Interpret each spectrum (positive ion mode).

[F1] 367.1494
• 114.000(297)
• 130.064(267) [C9H8N+]
• 134.060(198)
• 144.081(544) [C10H10N+]
• 146.060(562) [C9H8NO+]
• 156.080(375) [C11H10N+]
• 165.066(190)
• 168.081(188) [C12H10N+ (C5H13NO7 lost)]
• 188.070(999) [C11H10NO2+ (C6H13NO5 lost)]
• 218.064(154) [C8H12NO6+ (C9H11NO lost)]
• 229.096(226) [C13H13N2O2+ (C4H10O5 lost)]
• 258.112(200) [C15H16NO3+ (C2H7NO4 lost)]
• 303.135(162) [C16H19N2O4+ (CH2O2 + H2O lost)]
• 332.112(218) [C17H18NO6+ (H2O + NH3 lost)]
Annotation: [M+H]+ of C17H22N2O7. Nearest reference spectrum 1-beta-D-Glucopyranosyl-L-tryptophan, NC(Cc1cn(C2OC(CO)C(O)C(O)C2O)c2ccccc12)C(=O)O; the fit is partial, so an isomer is as likely. It comes off at 0.8 min.

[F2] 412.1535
• 107.049(209) [C7H7O+]
• 114.037(275) [C5H8NS+]
• 134.059(215) [C8H8NO+]
• 141.065(228) [C6H9N2O2+]
• 160.042(999) [C6H10NO2S+]
• 162.054(205) [C9H8NO2+]
• 187.053(321)
• 190.048(205) [C10H8NO3+]
• 217.060(470) [C11H9N2O3+ (C7H17NO3S lost)]
• 255.042(323) [C10H11N2O4S+ (C8H15NO2 lost)]
• 261.090(254) [C10H17N2O4S+ (C8H9NO2 lost)]
• 263.101(398) [C13H15N2O4+ (C5H11NO2S lost)]
• 315.133(274)
• 349.084(778) [C16H17N2O5S+ (C2H9NO lost)]
Annotation: Ion C18H26N3O6S+, likely [M+NH4]+ of C18H22N2O6S; structure open. Confidence 0.92. It comes off at 3.5 min.

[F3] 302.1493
• 114.055(93) [C5H8NO2+ (C11H12N2O lost)]
• 115.055(90) [C9H7+ (C7H13N3O3 lost)]
• 116.072(67) [C5H10NO2+ (C11H10N2O lost)]
• 117.057(66)
• 130.063(231) [C9H8N+ (C7H12N2O3 lost)]
• 132.080(488) [C9H10N+ (C7H10N2O3 lost)]
• 133.082(107)
• 142.065(123) [C10H8N+ (C6H12N2O3 lost)]
• 144.081(163) [C10H10N+ (C6H10N2O3 lost)]
• 159.091(999) [C10H11N2+ (C6H9NO3 lost)]
• 160.094(144)
• 170.059(330) [C11H8NO+ (C5H12N2O2 lost)]
• 172.077(82)
• 285.122(103) [C16H17N2O3+ (NH3 lost)]
Annotation: Composition C16H20N3O3+; not identified further. Likely class: Carboxylic acids and derivatives. Confidence 1.00. It comes off at 3.2 min.

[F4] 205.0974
• 115.055(284) [C9H7+ (C2H6N2O2 lost)]
• 117.058(185)
• 118.066(944) [C8H8N+ (*c1c[nH]c2ccccc12)]
• 119.068(98)
• 130.065(212) [C9H8N+ indolylmethyl (quinolinium)]
• 132.081(273) [C9H10N+ (*Cc1c[nH]c2ccccc12)]
• 142.065(284) [C10H8N+ (CH5NO2 lost)]
• 143.073(543)
• 144.080(462) [C10H10N+ (CH3NO2 lost)]
• 146.060(999) [C9H8NO+ (C2H5NO lost)]
• 147.062(113)
• 159.091(149) [C10H11N2+ tryptophan immonium]
• 170.060(195) [C11H8NO+ (H2O + NH3 lost)]
• 188.070(160) [C11H10NO2+ (NH3 lost)]
Annotation: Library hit: Tryptophan; C11H12N2O2; [M+H]+; NC(Cc1c[nH]c2ccccc12)C(=O)O. Compound class: Organoheterocyclic compounds > Indoles and derivatives. It comes off at 1.0 min.

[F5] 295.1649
• 91.054(74) [C7H7+]
• 107.047(32)
• 118.065(29)
• 119.049(235) [C8H7O+ (C7H16N2O3 lost)]
• 120.053(35)
• 120.081(34)
• 121.065(73) [C8H9O+ (C7H14N2O3 lost)]
• 134.058(30)
• 136.075(999) [C8H10NO+ (C7H13NO3 lost)]
• 137.078(114)
• 147.044(31)
• 160.039(26)
• 220.915(30)
• 221.113(35)
Annotation: H-Tyr-Leu-OH, CC(C)CC(NC(=O)C(N)Cc1ccc(O)cc1)C(=O)O or a close isomer (C15H22N2O4, [M+H]+). Confidence 0.91. It comes off at 2.1 min.
Chance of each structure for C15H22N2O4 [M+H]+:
  H-Tyr-Leu-OH, CC(C)CC(NC(=O)C(N)Cc1ccc(O)cc1)C(=O)O (39%)
  H-Tyr-Ile-OH, CCC(C)C(NC(=O)C(N)Cc1ccc(O)cc1)C(=O)O (9%)
  something else (52%)

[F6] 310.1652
• 119.049(76) [C8H7O+ (C8H17NO4 lost)]
• 147.044(153) [C9H7O2+ coumaroyl acylium]
• 148.047(12)
• 157.039(14)
• 164.046(28)
• 175.039(307)
• 176.041(36)
• 179.070(21) [C10H11O3+ (*C=Cc1cc(OC)c(O)c(OC)c1)]
• 207.065(261) [C11H11O4+ (*C(=O)C=Cc1cc(OC)c(O)c(OC)c1)]
• 208.068(28)
• 236.067(35)
• 251.092(999) [C13H15O5+ (*CCOC(=O)C=Cc1cc(OC)c(O)c(OC)c1)]
• 252.095(123)
• 253.095(15)
Annotation: Putatively Sinapine (C16H24NO5, [M]+): COc1cc(C=CC(=O)OCC[N+](C)(C)C)cc(OC)c1O. Compound class: Phenylpropanoids and polyketides / Cinnamic acids and derivatives. It comes off at 3.0 min.

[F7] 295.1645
• 91.053(157) [C7H7+]
• 103.983(35)
• 118.064(68) [C8H8N+ (C7H15NO4 lost)]
• 119.047(306) [C8H7O+ (C7H16N2O3 lost)]
• 120.056(48)
• 136.075(999) [C8H10NO+ (C7H13NO3 lost)]
• 137.079(119)
• 138.052(31)
• 142.945(29)
• 153.046(30)
• 169.089(31)
• 170.057(45)
• 173.136(30)
• 250.987(32)
Annotation: H-Tyr-Leu-OH, CC(C)CC(NC(=O)C(N)Cc1ccc(O)cc1)C(=O)O or a close isomer (C15H22N2O4, [M+H]+). Confidence 0.91. It comes off at 2.1 min.
Chance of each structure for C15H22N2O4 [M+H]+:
  H-Tyr-Leu-OH, CC(C)CC(NC(=O)C(N)Cc1ccc(O)cc1)C(=O)O (39%)
  H-Tyr-Ile-OH, CCC(C)C(NC(=O)C(N)Cc1ccc(O)cc1)C(=O)O (9%)
  something else (52%)

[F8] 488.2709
• 101.071(249) [C4H9N2O+]
• 130.051(194) [C5H8NO3+]
• 132.101(320) [C6H14NO2+]
• 148.061(249)
• 159.091(150) [C10H11N2+]
• 159.112(214) [C7H15N2O2+]
• 183.112(844) [C9H15N2O2+]
• 197.128(537) [C10H17N2O2+]
• 201.121(999)
• 211.107(248) [C10H15N2O3+]
• 228.133(180) [C10H18N3O3+]
• 242.149(996) [C11H20N3O3+]
• 243.134(741) [C11H19N2O4+]
• 260.157(216)
Annotation: Ion C21H38N5O8+, likely [M+H]+ of C21H37N5O8; structure open. Confidence 0.97. It comes off at 3.2 min.

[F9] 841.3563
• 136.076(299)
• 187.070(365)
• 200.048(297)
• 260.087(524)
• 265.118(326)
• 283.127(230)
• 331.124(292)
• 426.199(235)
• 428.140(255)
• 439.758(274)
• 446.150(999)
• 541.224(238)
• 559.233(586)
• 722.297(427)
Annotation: Not annotated. It comes off at 3.1 min.

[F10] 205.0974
• 115.054(282) [C9H7+ (C2H6N2O2 lost)]
• 117.058(178)
• 118.066(908) [C8H8N+ (*c1c[nH]c2ccccc12)]
• 119.068(88)
• 130.065(201) [C9H8N+ indolylmethyl (quinolinium)]
• 132.081(283) [C9H10N+ (*Cc1c[nH]c2ccccc12)]
• 142.065(266) [C10H8N+ (CH5NO2 lost)]
• 143.073(541)
• 144.080(433) [C10H10N+ (CH3NO2 lost)]
• 146.060(999) [C9H8NO+ (C2H5NO lost)]
• 147.063(104)
• 159.092(149) [C10H11N2+ tryptophan immonium]
• 170.060(191) [C11H8NO+ (H2O + NH3 lost)]
• 188.070(154) [C11H10NO2+ (NH3 lost)]
Annotation: C11H12N2O2, seen as [M+H]+. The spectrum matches Tryptophan, NC(Cc1c[nH]c2ccccc12)C(=O)O (MSI level 2). It comes off at 1.0 min.

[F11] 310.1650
• 119.049(87) [C8H7O+ (C8H17NO4 lost)]
• 147.044(142) [C9H7O2+ coumaroyl acylium]
• 151.038(16) [C8H7O3+ (C8H17NO2 lost)]
• 157.039(14)
• 164.046(29)
• 175.039(320)
• 176.042(47)
• 179.070(22) [C10H11O3+ (*C=Cc1cc(OC)c(O)c(OC)c1)]
• 207.065(279) [C11H11O4+ (*C(=O)C=Cc1cc(OC)c(O)c(OC)c1)]
• 208.068(39)
• 236.068(31)
• 251.092(999) [C13H15O5+ (*CCOC(=O)C=Cc1cc(OC)c(O)c(OC)c1)]
• 252.094(139)
• 253.096(18)
Annotation: [M]+ of Sinapine (C16H24NO5); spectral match. COc1cc(C=CC(=O)OCC[N+](C)(C)C)cc(OC)c1O. It comes off at 3.0 min.

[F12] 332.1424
• 128.108(153) [C7H14NO+]
• 136.079(174)
• 173.131(865) [C13H17+ (C4H2FN3O3 lost)]
• 191.058(239)
• 204.071(361)
• 205.078(207) [C11H10FN2O+ (C6H9NO2 lost)]
• 231.056(392) [C12H8FN2O2+ (C5H11NO lost)]
• 231.096(206)
• 245.109(999) [C14H14FN2O+ (C3H5NO2 lost)]
• 246.111(148)
• 268.147(240)
• 288.154(496)
• 314.132(492) [C17H17FN3O2+ (H2O lost)]
• 332.141(503) [precursor]
Annotation: Ion C17H19FN3O3+, likely [M+H]+ of C17H18FN3O3; structure open. Confidence 0.93. It comes off at 3.3 min.

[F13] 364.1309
• 160.042(36)
• 190.054(207)
• 217.040(96)
• 218.047(122)
• 231.055(38)
• 245.071(39)
• 271.087(43) [C15H12FN2O2+ (C2H7NO3 lost)]
• 288.114(80) [C15H15FN3O2+ (C2H4O3 lost)]
• 306.124(59) [C15H17FN3O3+ (C2H2O2 lost)]
• 326.112(99)
• 344.124(37)
• 346.120(999) [C17H17FN3O4+ (H2O lost)]
• 347.122(175)
• 364.130(808) [precursor]
Annotation: Ion C17H19FN3O5+, likely [M+H]+ of C17H18FN3O5; structure open. Likely class: Quinolines and derivatives. Confidence 0.90. It comes off at 3.3 min.

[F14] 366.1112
• 107.048(75) [C7H7O+]
• 114.001(999) [C4H4NOS+]
• 114.036(132) [C5H8NS+]
• 134.060(752) [C8H8NO+]
• 137.005(195) [C7H5OS+]
• 137.070(119) [C7H9N2O+]
• 160.042(254) [C6H10NO2S+]
• 162.054(188) [C9H8NO2+]
• 165.065(237) [C8H9N2O2+]
• 178.031(95) [C9H8NOS+ (C7H12N2O4 lost)]
• 180.047(179) [C9H10NOS+ (C7H10N2O4 lost)]
• 190.050(82) [C10H8NO3+ (C6H12N2O2S lost)]
• 208.043(72) [C10H10NO2S+ (C6H10N2O3 lost)]
• 211.070(91) [C9H11N2O4+ (C7H9NOS lost)]
Annotation: [M+H]+ of C16H19N3O5S. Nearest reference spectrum Amoxicillin, CC1(C)SC2C(NC(=O)C(N)c3ccc(O)cc3)C(=O)N2C1C(=O)O; the fit is partial, so an isomer is as likely. Belongs to Organoheterocyclic compounds > Lactams. It comes off at 0.7 min.

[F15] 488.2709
• 101.071(242) [C4H9N2O+]
• 132.102(292) [C6H14NO2+]
• 138.090(152) [C8H12NO+]
• 159.111(200) [C7H15N2O2+]
• 183.112(607) [C9H15N2O2+]
• 197.128(565) [C10H17N2O2+]
• 201.122(866) [C9H17N2O3+]
• 202.125(155)
• 211.107(275) [C10H15N2O3+]
• 242.149(999) [C11H20N3O3+]
• 243.134(659) [C11H19N2O4+]
• 244.135(167)
• 260.159(259) [C11H22N3O4+]
• 339.168(155)
Annotation: Ion C21H38N5O8+, likely [M+H]+ of C21H37N5O8; structure open. Confidence 0.97. It comes off at 3.2 min.

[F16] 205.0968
• 115.054(265) [C9H7+ (C2H6N2O2 lost)]
• 117.059(182)
• 118.065(918) [C8H8N+ (*c1c[nH]c2ccccc12)]
• 119.068(84)
• 130.065(190) [C9H8N+ indolylmethyl (quinolinium)]
• 132.080(282) [C9H10N+ (*Cc1c[nH]c2ccccc12)]
• 142.065(267) [C10H8N+ (CH5NO2 lost)]
• 143.073(503)
• 144.080(442) [C10H10N+ (CH3NO2 lost)]
• 146.060(999) [C9H8NO+ (C2H5NO lost)]
• 147.063(114)
• 159.091(167) [C10H11N2+ tryptophan immonium]
• 170.060(191) [C11H8NO+ (H2O + NH3 lost)]
• 188.070(165) [C11H10NO2+ (NH3 lost)]
Annotation: [M+H]+ of Tryptophan (C11H12N2O2); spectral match. NC(Cc1c[nH]c2ccccc12)C(=O)O. (Organoheterocyclic compounds / Indoles and derivatives). It comes off at 0.9 min.

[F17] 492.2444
• 120.079(64) [C8H10N+]
• 132.080(76) [C9H10N+]
• 159.112(999) [C7H15N2O2+]
• 160.116(83)
• 187.107(389) [C8H15N2O3+]
• 188.070(853) [C11H10NO2+]
• 189.075(125)
• 201.122(104) [C9H17N2O3+]
• 205.097(726) [C11H13N2O2+]
• 245.092(139) [C13H13N2O3+]
• 260.137(101)
• 288.152(126)
• 306.144(488) [C15H20N3O4+ (C8H14N2O3 lost)]
• 307.143(86)
Annotation: Ion C23H34N5O7+, likely [M+H]+ of C23H33N5O7; structure open. Confidence 0.96. It comes off at 3.7 min.
Chance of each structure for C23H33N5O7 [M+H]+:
  CC(C)C(NC(=O)C(N)CO)C(=O)NC(C(=O)NC(Cc1c[nH]c2ccccc12)C(=O)O)C(C)O (in silico) (21%)
  something else (79%)

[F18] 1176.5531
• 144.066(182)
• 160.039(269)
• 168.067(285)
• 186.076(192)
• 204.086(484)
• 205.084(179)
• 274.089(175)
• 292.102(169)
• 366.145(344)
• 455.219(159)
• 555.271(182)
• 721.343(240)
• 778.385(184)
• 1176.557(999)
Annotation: Unknown. It comes off at 3.0 min.

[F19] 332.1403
• 203.061(270)
• 204.068(369)
• 205.076(210)
• 231.056(380) [C12H8FN2O2+ (C5H11NO lost)]
• 231.092(271)
• 232.057(104)
• 245.107(999)
• 246.110(122)
• 268.145(210)
• 288.149(740) [C16H19FN3O+ (CO2 lost)]
• 289.153(125)
• 314.130(413) [C17H17FN3O2+ (H2O lost)]
• 315.132(105)
• 332.140(634) [precursor]
Annotation: Ion C17H19FN3O3+, likely [M+H]+ of C17H18FN3O3; structure open. Likely class: Quinolines and derivatives. Confidence 0.98. It comes off at 3.9 min.

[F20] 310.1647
• 119.049(106) [C8H7O+ (C8H17NO4 lost)]
• 147.044(138) [C9H7O2+ coumaroyl acylium]
• 157.039(21)
• 163.037(23) [C9H7O3+ caffeoyl acylium]
• 164.047(49)
• 175.039(347)
• 176.042(45)
• 179.069(38) [C10H11O3+ (*C=Cc1cc(OC)c(O)c(OC)c1)]
• 192.040(24)
• 207.064(309) [C11H11O4+ (*C(=O)C=Cc1cc(OC)c(O)c(OC)c1)]
• 208.066(38)
• 236.068(36)
• 251.091(999) [C13H15O5+ (*CCOC(=O)C=Cc1cc(OC)c(O)c(OC)c1)]
• 252.094(171)
Annotation: Putatively Sinapine (C16H24NO5, [M]+): COc1cc(C=CC(=O)OCC[N+](C)(C)C)cc(OC)c1O. It comes off at 2.9 min.

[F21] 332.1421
• 191.062(82) [C10H8FN2O+ (C7H11NO2 lost)]
• 203.062(167)
• 204.069(243)
• 205.077(192)
• 231.057(431) [C12H8FN2O2+ (C5H11NO lost)]
• 231.093(156)
• 245.109(999)
• 246.112(153)
• 268.144(109)
• 288.152(668) [C16H19FN3O+ (CO2 lost)]
• 289.153(86)
• 314.131(771) [C17H17FN3O2+ (H2O lost)]
• 315.133(113)
• 332.141(574) [precursor]
Annotation: Ion formula probably C17H19FN3O3+. Confidence 0.80. It comes off at 3.3 min.

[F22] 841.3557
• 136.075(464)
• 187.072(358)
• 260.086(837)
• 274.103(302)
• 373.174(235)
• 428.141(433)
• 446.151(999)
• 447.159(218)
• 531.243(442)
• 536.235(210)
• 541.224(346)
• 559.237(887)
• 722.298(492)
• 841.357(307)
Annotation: Unassigned. It comes off at 3.1 min.

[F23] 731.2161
• 113.034(50) [C4H5N2O2+]
• 114.037(57) [C5H8NS+]
• 136.076(12)
• 160.042(999) [C6H10NO2S+]
• 161.045(88)
• 162.038(38)
• 175.114(11)
• 186.071(16)
• 207.076(210) [C10H11N2O3+]
• 208.080(18)
• 311.105(15)
• 366.110(163)
• 367.116(38)
• 368.115(18)
Annotation: Composition C32H39N6O10S2+; not identified further. Confidence 0.99. It comes off at 3.0 min.
Chance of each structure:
  Amoxicillin, CC1(C)SC2C(NC(=O)C(N)c3ccc(O)cc3)C(=O)N2C1C(=O)O as [2M+H]+ (30%)
  amoxicillin diketopiperazine, CC1(C)SC(C2NC(=O)C(c3ccc(O)cc3)NC2=O)NC1C(=O)O as [2M+H]+ (9%)
  CC1(C)SC(C(NC(=O)C(N)c2ccc(O)cc2)C(=O)NC(C(=O)NC2C(=O)N3C2SC(C)(C)C3C(=O)O)c2ccc(O)cc2)NC1C(=O)O as [M+H]+ (4%)
  something else (57%)

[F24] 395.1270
• 107.049(194) [C7H7O+]
• 114.036(320) [C5H8NS+]
• 116.069(118) [C5H10NO2+]
• 133.027(383) [C8H5O2+]
• 134.033(115)
• 134.060(312) [C8H8NO+]
• 136.078(111) [C5H14NOS+]
• 160.043(999) [C6H10NO2S+]
• 162.054(225) [C9H8NO2+]
• 217.061(203)
• 234.022(296) [C11H8NO3S+ (C7H15NO3 lost)]
• 243.046(153) [C14H11O2S+ (C4H12N2O4 lost)]
• 331.072(132) [C16H15N2O4S+ (C2H8O2 lost)]
• 349.087(344) [C16H17N2O5S+ (C2H6O lost)]
Annotation: Composition C18H23N2O6S+; not identified further. This ion alone may not settle the call. Confidence 0.92. It comes off at 3.5 min.

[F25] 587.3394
• 101.071(618) [C4H9N2O+]
• 183.113(609) [C9H15N2O2+]
• 187.107(272) [C8H15N2O3+]
• 196.145(311) [C10H18N3O+]
• 197.127(537) [C10H17N2O2+]
• 201.123(999) [C9H17N2O3+]
• 211.108(606) [C10H15N2O3+]
• 214.154(454) [C10H20N3O2+]
• 228.133(285) [C10H18N3O3+]
• 229.118(384)
• 242.150(231) [C11H20N3O3+]
• 339.166(669)
• 341.217(441)
• 357.176(787) [C15H25N4O6+]
Annotation: Ion C26H47N6O9+, likely [M+H]+ of C26H46N6O9; structure open. Likely class: Carboxylic acids and derivatives. Confidence 0.98. It comes off at 3.7 min.

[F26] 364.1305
• 189.081(74) [C11H10FN2+ (C6H9NO5 lost)]
• 201.082(26)
• 215.060(18)
• 217.040(636)
• 218.043(89)
• 229.076(51)
• 235.051(32)
• 257.072(425) [C14H10FN2O2+ (C3H9NO3 lost)]
• 258.075(64)
• 275.080(101)
• 346.120(999) [C17H17FN3O4+ (H2O lost)]
• 347.123(153)
• 348.124(34)
• 364.130(752) [precursor]
Annotation: Ion C17H19FN3O5+, likely [M+H]+ of C17H18FN3O5; structure open. Confidence 0.91. It comes off at 3.8 min.

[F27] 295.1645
• 91.054(120) [C7H7+]
• 92.057(19)
• 107.050(61)
• 118.064(17)
• 119.049(232) [C8H7O+ (C7H16N2O3 lost)]
• 121.068(21)
• 130.088(22)
• 132.103(22) [C6H14NO2+ (C9H9NO2 lost)]
• 136.076(999) [C8H10NO+ (C7H13NO3 lost)]
• 137.078(61)
• 138.082(21)
• 146.055(18)
• 147.044(24) [C9H7O2+ (C6H16N2O2 lost)]
• 236.133(22)
Annotation: Tentative: H-Tyr-Leu-OH (C15H22N2O4, [M+H]+), CC(C)CC(NC(=O)C(N)Cc1ccc(O)cc1)C(=O)O, or a close isomer. The spectrum does not separate it from H-Tyr-Ile-OH (CCC(C)C(NC(=O)C(N)Cc1ccc(O)cc1)C(=O)O). It comes off at 2.3 min.

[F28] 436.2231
• 145.027(180) [C9H5O2+]
• 160.042(240)
• 185.162(187)
• 202.086(171) [C12H12NO2+]
• 203.090(173)
• 265.083(374) [C17H13O3+ (C8H17N3O lost)]
• 290.080(173) [C18H12NO3+ (C7H18N2O lost)]
• 291.067(474) [C18H11O4+ (C7H19N3 lost)]
• 348.122(999) [C21H18NO4+ (C4H12N2 lost)]
• 349.122(272)
• 418.207(237) [C25H28N3O3+ (H2O lost)]
• 419.197(585) [C25H27N2O4+ (NH3 lost)]
• 420.195(282) [C24H26N3O4+ (CH4 lost)]
• 436.223(639) [precursor]
Annotation: Ion C25H30N3O4+, likely [M+H]+ of C25H29N3O4; structure open. Confidence 0.90. It comes off at 3.7 min.
Chance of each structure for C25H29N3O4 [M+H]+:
  Cadabicine, O=C1C=Cc2ccc(O)c(c2)Oc2ccc(cc2)C=CC(=O)NCCCNCCCCN1 (28%)
  O=C1C=Cc2ccc(cc2)Oc2cc(ccc2O)C=CC(=O)NCCCNCCCCN1 (in silico) (8%)
  something else (64%)

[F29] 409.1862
• 118.064(14)
• 132.081(21)
• 143.073(12)
• 144.080(54) [C10H10N+]
• 146.060(276) [C9H8NO+]
• 147.063(23)
• 159.091(54) [C10H11N2+]
• 160.043(13)
• 170.060(25)
• 188.070(999) [C11H10NO2+]
• 189.072(117)
• 190.075(18)
• 205.097(186) [C11H13N2O2+]
• 206.098(22)
Annotation: Composition C22H25N4O4+; not identified further. Likely class: Indoles and derivatives. Confidence 0.99. It comes off at 1.0 min.
Chance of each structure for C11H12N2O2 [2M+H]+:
  Tryptophan, NC(Cc1c[nH]c2ccccc12)C(=O)O (30%)
  something else (70%)

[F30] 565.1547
• 295.061(257) [C17H11O5+]
• 325.069(402) [C18H13O6+]
• 337.071(285) [C19H13O6+]
• 349.071(557)
• 361.071(333)
• 379.084(598) [C14H19O12+ (C12H10O2 lost)]
• 391.080(713)
• 409.092(999) [C15H21O13+ (C11H8O lost)]
• 427.101(591) [C22H19O9+ (C4H10O5 lost)]
• 433.090(333) [C24H17O8+ (C2H12O6 lost)]
• 481.112(350) [C25H21O10+ (CH8O4 lost)]
• 482.115(226)
• 499.119(286) [C25H23O11+ (CH6O3 lost)]
• 511.123(530) [C26H23O11+ (3 H2O lost)]
Annotation: Neutral formula C26H28O14 ([M+H]+); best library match Isoschaftoside, SMILES O=c1cc(-c2ccc(O)cc2)oc2c(C3OC(CO)C(O)C(O)C3O)c(O)c(C3OCC(O)C(O)C3O)c(O)c12. The spectrum does not separate it from Schaftoside (O=c1cc(-c2ccc(O)cc2)oc2c(C3OCC(O)C(O)C3O)c(O)c(C3OC(CO)C(O)C(O)C3O)c(O)c12). It comes off at 3.7 min.

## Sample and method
Listed for the study as a whole: Homo sapiens, Rattus norvegicus
Acquired on: maXis
Preparation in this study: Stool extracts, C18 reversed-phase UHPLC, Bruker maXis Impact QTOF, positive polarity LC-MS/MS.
Material: stool
Method: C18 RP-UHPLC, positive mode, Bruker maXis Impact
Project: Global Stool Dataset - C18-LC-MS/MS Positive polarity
